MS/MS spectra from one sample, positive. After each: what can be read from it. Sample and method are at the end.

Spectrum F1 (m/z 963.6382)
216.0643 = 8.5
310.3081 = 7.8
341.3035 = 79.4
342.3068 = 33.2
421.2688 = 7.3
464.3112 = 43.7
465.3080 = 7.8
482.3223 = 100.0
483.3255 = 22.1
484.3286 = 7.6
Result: Ion formula C46H97N2O14P2+; adduct and structure open. Class: Glycerophospholipids. Retention 564 s.
Peak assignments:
  310.3081 = C20H40NO+

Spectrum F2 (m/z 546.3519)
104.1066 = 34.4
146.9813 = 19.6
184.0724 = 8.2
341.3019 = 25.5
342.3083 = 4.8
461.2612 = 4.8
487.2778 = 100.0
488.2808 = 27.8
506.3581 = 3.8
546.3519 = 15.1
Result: Level 3: C26H54NO7P | [M+Na]+ | LPC 18:0 or isomer. The spectrum gives chain length, not branching or attachment site. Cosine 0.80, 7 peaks. Retention 566 s.
Peak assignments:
  104.1066 = C5H14NO+
  146.9813 = C2H5NaO4P+
  341.3019 = C21H41O3+
  487.2778 = C23H45NaO7P+
  546.3519 = C26H54NNaO7P+ precursor

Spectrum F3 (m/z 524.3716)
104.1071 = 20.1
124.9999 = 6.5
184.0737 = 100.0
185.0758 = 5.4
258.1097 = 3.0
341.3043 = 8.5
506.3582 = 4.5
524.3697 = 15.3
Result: LPC 18:0, C26H54NO7P, [M+H]+; lysophosphatidylcholine by its class-specific fragments. Retention 566 s.
Peak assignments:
  104.1071 = C5H14NO+
  124.9999 = C2H6O4P+
  341.3043 = C21H41O3+
  506.3582 = C26H53NO6P+
  524.3697 = C26H55NO7P+ precursor

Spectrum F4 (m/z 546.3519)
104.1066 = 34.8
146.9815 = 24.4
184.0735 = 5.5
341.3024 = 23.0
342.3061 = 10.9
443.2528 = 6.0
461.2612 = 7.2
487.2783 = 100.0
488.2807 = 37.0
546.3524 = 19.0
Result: [M+Na]+ of C26H54NO7P. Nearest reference: LPC 18:0; the fit is partial. Belongs to lysophosphatidylcholine. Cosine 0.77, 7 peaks. Retention 567 s.
Peak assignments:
  104.1066 = C5H14NO+
  146.9815 = C2H5NaO4P+
  341.3024 = C21H41O3+
  443.2528 = C21H41NaO6P+
  487.2783 = C23H45NaO7P+
  546.3524 = C26H54NNaO7P+ precursor

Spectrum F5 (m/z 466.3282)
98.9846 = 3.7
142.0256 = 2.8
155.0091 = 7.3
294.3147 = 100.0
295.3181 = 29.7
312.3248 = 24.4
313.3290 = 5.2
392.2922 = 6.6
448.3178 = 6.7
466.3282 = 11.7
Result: Ion C23H49NO6P+, likely [M+H]+ of C23H48NO6P; structure open. Class: Glycerophospholipids. Retention 576 s.
Peak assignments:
  155.0091 = C3H8O5P+
  294.3147 = C20H40N+
  312.3248 = C20H42NO+
  392.2922 = C20H43NO4P+
  448.3178 = C23H47NO5P+
  466.3282 = C23H49NO6P+ precursor
Structure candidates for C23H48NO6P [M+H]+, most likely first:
  CCCCCCCCC=CCCCCCCCCNCCOP(=O)(O)OCC(O)CO (in silico) (9%)
  not listed (91%)

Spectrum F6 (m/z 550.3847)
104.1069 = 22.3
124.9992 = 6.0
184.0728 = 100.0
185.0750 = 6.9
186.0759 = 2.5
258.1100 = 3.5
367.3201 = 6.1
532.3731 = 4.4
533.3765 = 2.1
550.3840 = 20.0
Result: lysophosphatidylcholine; LPC 20:1; C28H56NO7P; [M+H]+. The chain is known only by its carbons and double bonds. Retention 577 s.
Peak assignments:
  104.1069 = C5H14NO+
  124.9992 = C2H6O4P+
  184.0728 = C5H15NO4P+
  367.3201 = C23H43O3+
  532.3731 = C28H55NO6P+
  550.3840 = C28H57NO7P+ precursor

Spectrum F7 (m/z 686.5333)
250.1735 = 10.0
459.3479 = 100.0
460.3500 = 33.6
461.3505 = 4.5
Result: Level 3: TG 39:6 | C42H68O6 | [M+NH4]+. Retention 588 s.
Peak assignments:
  459.3479 = C29H47O4+

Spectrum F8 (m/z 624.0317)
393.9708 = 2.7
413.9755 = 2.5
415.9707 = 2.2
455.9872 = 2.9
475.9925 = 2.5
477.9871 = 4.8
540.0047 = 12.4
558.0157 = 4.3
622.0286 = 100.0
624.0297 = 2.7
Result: No confident match or formula. Retention 606 s.

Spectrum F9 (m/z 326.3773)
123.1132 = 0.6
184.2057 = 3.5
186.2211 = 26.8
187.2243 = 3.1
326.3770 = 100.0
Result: [M]+ of C22H48N: Didecyl-dimethylammonium, CCCCCCCCCC[N+](C)(C)CCCCCCCCCC, or an isomer much like it. Class: Organonitrogen compounds. Retention 611 s.
Peak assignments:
  184.2057 = C12H26N+
  186.2211 = C12H28N+
  326.3770 = C22H48N+ precursor
Structure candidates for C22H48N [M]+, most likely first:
  Didecyl-dimethylammonium, CCCCCCCCCC[N+](C)(C)CCCCCCCCCC (50%)
  not listed (50%)

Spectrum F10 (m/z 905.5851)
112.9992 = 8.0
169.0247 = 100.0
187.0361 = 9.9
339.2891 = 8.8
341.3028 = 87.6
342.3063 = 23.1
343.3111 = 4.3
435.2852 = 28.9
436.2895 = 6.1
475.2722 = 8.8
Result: Ion formula C44H91O14P2+; adduct and structure open. Retention 629 s.
Peak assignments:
  112.9992 = CH6O4P+
  169.0247 = C4H10O5P+
  187.0361 = C4H12O6P+
  339.2891 = C21H39O3+
  341.3028 = C21H41O3+
Structure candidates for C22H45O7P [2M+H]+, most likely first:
  CCCCCCCCCCCCCCCCCC(=O)OCC(O)COP(=O)(O)OC (30%)
  CCCCCCCCCCCCCCCCCC(=O)OC(CO)COP(=O)(O)OC (in silico) (3%)
  not listed (67%)

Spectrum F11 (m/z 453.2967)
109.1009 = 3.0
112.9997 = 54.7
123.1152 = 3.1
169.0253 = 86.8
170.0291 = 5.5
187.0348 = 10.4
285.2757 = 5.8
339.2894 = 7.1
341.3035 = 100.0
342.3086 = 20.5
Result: Ion C22H46O7P+, likely [M+H]+ of C22H45O7P; structure open. Class: Glycerophospholipids. Retention 634 s.
Peak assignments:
  112.9997 = CH6O4P+
  169.0253 = C4H10O5P+
  187.0348 = C4H12O6P+
  285.2757 = C18H37O2+
  339.2894 = C21H39O3+
  341.3035 = C21H41O3+
Structure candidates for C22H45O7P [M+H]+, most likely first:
  CCCCCCCCCCCCCCCCCC(=O)OCC(O)COP(=O)(O)OC (53%)
  CCCCCCCCCCCCCCCCCC(=O)OC(CO)COP(=O)(O)OC (in silico) (3%)
  not listed (44%)

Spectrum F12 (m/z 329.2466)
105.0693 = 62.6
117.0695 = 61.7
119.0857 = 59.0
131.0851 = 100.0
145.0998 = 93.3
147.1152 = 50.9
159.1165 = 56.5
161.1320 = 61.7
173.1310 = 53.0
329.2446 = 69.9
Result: Ion formula probably C22H33O2+. Retention 651 s.
Peak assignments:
  105.0693 = C8H9+
  117.0695 = C9H9+
  119.0857 = C9H11+
  131.0851 = C10H11+
  145.0998 = C11H13+
  147.1152 = C11H15+
  159.1165 = C12H15+
  161.1320 = C12H17+
  173.1310 = C13H17+
  329.2446 = C22H33O2+ precursor

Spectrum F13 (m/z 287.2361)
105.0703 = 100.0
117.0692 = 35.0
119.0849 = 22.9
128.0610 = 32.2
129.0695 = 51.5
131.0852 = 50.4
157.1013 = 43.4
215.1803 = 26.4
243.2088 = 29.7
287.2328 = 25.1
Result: Ion formula C20H31O+; adduct and structure open. Retention 655 s.
Peak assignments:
  105.0703 = C8H9+
  117.0692 = C9H9+
  119.0849 = C9H11+
  129.0695 = C10H9+
  131.0852 = C10H11+
  157.1013 = C12H13+
  215.1803 = C16H23+
  243.2088 = C18H27+

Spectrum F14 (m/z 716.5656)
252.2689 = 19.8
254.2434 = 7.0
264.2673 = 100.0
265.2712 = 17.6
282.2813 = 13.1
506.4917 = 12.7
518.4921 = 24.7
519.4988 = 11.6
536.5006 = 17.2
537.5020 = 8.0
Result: Ion C40H78NO9+, likely [M+H]+ of C40H77NO9; structure open. Class: Sphingolipids. Retention 764 s.
Peak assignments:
  252.2689 = C17H34N+
  264.2673 = C18H34N+
  282.2813 = C18H36NO+
  506.4917 = C33H64NO2+
  518.4921 = C34H64NO2+
  536.5006 = C34H66NO3+

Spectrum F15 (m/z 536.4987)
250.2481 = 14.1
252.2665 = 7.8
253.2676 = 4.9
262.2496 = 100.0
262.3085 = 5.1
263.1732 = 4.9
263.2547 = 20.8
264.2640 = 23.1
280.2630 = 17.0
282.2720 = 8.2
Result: Ion C34H66NO3+, likely [M+H]+ of C34H65NO3; structure open. Class: Sphingolipids. Retention 809 s.
Peak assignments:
  252.2665 = C17H34N+
  262.2496 = C18H32N+
  280.2630 = C18H34NO+

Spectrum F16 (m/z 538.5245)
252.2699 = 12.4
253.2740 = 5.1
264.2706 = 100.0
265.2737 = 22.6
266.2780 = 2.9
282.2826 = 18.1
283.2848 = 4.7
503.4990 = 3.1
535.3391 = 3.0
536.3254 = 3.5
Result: Level 3: C34H67NO3 | [M+H]+ | Cer 18:1;O2/16:0 or isomer. Double-bond positions are not determined. Compound class: ceramide. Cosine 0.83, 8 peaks. Retention 822 s.
Peak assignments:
  252.2699 = C17H34N+
  264.2706 = C18H34N+

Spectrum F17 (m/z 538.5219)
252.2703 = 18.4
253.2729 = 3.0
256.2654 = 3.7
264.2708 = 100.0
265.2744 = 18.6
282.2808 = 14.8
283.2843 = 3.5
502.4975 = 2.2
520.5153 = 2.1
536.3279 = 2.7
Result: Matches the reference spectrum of Cer 18:1;O2/16:0: C34H67NO3, ion [M+H]+. Double-bond positions are not determined. Class: ceramide. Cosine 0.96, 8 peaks. Retention 824 s.
Peak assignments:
  252.2703 = C17H34N+
  256.2654 = C16H34NO+
  264.2708 = C18H34N+
  282.2808 = C18H36NO+
  502.4975 = C34H64NO+

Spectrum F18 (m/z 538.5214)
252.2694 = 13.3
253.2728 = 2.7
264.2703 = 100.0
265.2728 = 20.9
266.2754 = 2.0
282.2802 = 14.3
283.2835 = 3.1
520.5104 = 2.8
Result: Fragments are those of a ceramide. Mass fits Cer 18:1;O2/16:0, C34H67NO3, as [M+H]+. Double-bond positions are not determined. Retention 825 s.
Peak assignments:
  252.2694 = C17H34N+
  264.2703 = C18H34N+
  282.2802 = C18H36NO+

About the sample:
Organism: Homo sapiens
Mass spectrometer: maXis
Run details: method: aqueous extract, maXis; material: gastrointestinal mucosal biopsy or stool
Title: Human dataset
